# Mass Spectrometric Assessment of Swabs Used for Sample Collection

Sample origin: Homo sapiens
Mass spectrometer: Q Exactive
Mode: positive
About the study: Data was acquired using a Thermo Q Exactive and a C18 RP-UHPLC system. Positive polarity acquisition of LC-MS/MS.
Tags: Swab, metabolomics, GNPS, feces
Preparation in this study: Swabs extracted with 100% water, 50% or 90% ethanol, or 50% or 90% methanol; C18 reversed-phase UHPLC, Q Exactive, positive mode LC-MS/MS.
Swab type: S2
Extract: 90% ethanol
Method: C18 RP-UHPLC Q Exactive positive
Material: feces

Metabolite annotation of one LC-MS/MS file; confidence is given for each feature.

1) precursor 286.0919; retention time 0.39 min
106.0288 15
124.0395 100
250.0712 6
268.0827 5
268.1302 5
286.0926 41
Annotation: Ion formula C12H16NO7+; adduct and structure open. Estimated probability 1.00.
Assigned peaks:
  286.0926 = C12H16NO7+ (precursor)
  268.0827 = C12H14NO6+ loss of H2O
  250.0712 = C12H12NO5+ loss of 2 H2O
  124.0395 = C6H6NO2+
  106.0288 = C6H4NO+

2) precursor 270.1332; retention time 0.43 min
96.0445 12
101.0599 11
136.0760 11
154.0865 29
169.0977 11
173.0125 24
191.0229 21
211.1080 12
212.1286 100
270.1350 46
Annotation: Ion formula C13H20NO5+; adduct and structure open. This ion alone may not settle the call. Estimated probability 0.90.
Assigned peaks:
  270.1350 = C13H20NO5+ (precursor)
  212.1286 = C11H18NO3+ loss of C2H2O2
  154.0865 = C8H12NO2+
  136.0760 = C8H10NO+
  101.0599 = C5H9O2+
  96.0445 = C5H6NO+

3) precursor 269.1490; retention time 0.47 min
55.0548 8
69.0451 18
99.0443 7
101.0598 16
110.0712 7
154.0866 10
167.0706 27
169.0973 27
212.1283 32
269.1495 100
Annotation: Ion formula probably C13H21N2O4+. This ion alone may not settle the call. Estimated probability 0.68.
Assigned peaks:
  269.1495 = C13H21N2O4+ (precursor)
  212.1283 = C11H18NO3+ loss of C2H3NO
  169.0973 = C8H13N2O2+
  167.0706 = C9H11O3+
  154.0866 = C8H12NO2+
  101.0598 = C5H9O2+
  99.0443 = C5H7O2+
  69.0451 = C3H5N2+
  55.0548 = C4H7+

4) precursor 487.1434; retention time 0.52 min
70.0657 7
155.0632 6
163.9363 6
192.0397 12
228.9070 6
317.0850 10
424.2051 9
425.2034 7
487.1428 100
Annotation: Unassigned.

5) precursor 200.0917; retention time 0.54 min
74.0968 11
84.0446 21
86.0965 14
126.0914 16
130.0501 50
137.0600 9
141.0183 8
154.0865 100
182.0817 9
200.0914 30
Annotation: Likely formula C9H13NO4 ([M+H]+, ion C9H14NO4+). Estimated probability 0.84.
Assigned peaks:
  200.0914 = C9H14NO4+ (precursor)
  182.0817 = C9H12NO3+ loss of H2O
  154.0865 = C8H12NO2+ loss of CH2O2
  141.0183 = C6H5O4+ loss of C3H9N
  137.0600 = C8H9O2+ loss of CH5NO2
  130.0501 = C5H8NO3+ loss of C4H6O
  126.0914 = C7H12NO+ loss of C2H2O3
  86.0965 = C5H12N+
  84.0446 = C4H6NO+
Chance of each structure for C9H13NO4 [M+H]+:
  1-butanoyl-5-oxopyrrolidine-2-carboxylic acid, CCCC(=O)N1C(=O)CCC1C(=O)O (0.21)
  1-(2-methylpropanoyl)-5-oxopyrrolidine-2-carboxylic acid, CC(C)C(=O)N1C(=O)CCC1C(=O)O (0.05)
  O=C1CCC(C(=O)OCC=CCO)N1 (in silico) (0.03)
  CC#CCOC(=O)CCC(N)C(=O)O (in silico) (0.03)
  something else (0.68)

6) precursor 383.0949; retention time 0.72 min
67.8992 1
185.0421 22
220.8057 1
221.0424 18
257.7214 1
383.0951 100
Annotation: Ion formula C15H20NaO10+; adduct and structure open. Estimated probability 0.95.
Assigned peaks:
  383.0951 = C15H20NaO10+ (precursor)
  221.0424 = C9H10NaO5+
  185.0421 = C6H10NaO5+
Chance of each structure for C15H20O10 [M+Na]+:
  Glucosyringic acid, COc1cc(C(=O)O)cc(OC)c1OC1OC(CO)C(O)C(O)C1O (0.14)
  Benzoic acid + 1O, 2MeO, O-Hex, COc1cc(C(=O)OC2OC(CO)C(O)C(O)C2O)cc(OC)c1O (0.09)
  COc1cc(C(=O)OC2OC(CO)C(O)C(O)C2O)cc(O)c1OC (0.08)
  something else (0.69)

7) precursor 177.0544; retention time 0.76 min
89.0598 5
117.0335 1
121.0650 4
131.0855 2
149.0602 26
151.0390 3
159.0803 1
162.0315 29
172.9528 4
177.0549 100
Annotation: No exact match. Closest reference: Coniferyl aldehyde, COc1cc(C=CC=O)ccc1O ([M+H-H2O]+ 161.0597), shifted by +15.9949 (+O). Ion formula C10H9O3+. The link is tentative.
Assigned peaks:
  177.0549 = C10H9O3+ (precursor)
  162.0315 = C9H6O3+•
  149.0602 = C9H9O2+ loss of CO
  121.0650 = C8H9O+ loss of C2O2

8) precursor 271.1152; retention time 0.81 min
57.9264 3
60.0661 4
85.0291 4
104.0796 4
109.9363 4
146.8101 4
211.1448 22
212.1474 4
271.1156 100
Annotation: Unknown.

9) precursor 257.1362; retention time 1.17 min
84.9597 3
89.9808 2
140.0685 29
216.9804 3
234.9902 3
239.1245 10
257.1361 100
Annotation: Unassigned.

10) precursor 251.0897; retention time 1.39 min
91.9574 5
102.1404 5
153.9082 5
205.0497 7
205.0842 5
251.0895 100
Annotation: Not annotated.

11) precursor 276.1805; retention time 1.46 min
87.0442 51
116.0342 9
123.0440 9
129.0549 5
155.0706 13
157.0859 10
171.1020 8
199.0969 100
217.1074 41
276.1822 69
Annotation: Ion formula C13H26NO5+; adduct and structure open. Estimated probability 0.98.
Assigned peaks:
  276.1822 = C13H26NO5+ (precursor)
  217.1074 = C10H17O5+ loss of C3H9N
  199.0969 = C10H15O4+ loss of C3H11NO
  171.1020 = C9H15O3+
  157.0859 = C8H13O3+
  129.0549 = C6H9O3+
  123.0440 = C7H7O2+
  116.0342 = C4H6NO3+
  87.0442 = C4H7O2+

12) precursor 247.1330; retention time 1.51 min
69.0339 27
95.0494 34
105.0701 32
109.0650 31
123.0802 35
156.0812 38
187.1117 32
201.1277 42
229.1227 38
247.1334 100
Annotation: Ion formula C15H19O3+; adduct and structure open. Estimated probability 1.00.
Assigned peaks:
  247.1334 = C15H19O3+ (precursor)
  229.1227 = C15H17O2+ loss of H2O
  201.1277 = C14H17O+ loss of CH2O2
  187.1117 = C13H15O+ loss of C2H4O2
  123.0802 = C8H11O+
  109.0650 = C7H9O+
  105.0701 = C8H9+
  95.0494 = C6H7O+
  69.0339 = C4H5O+
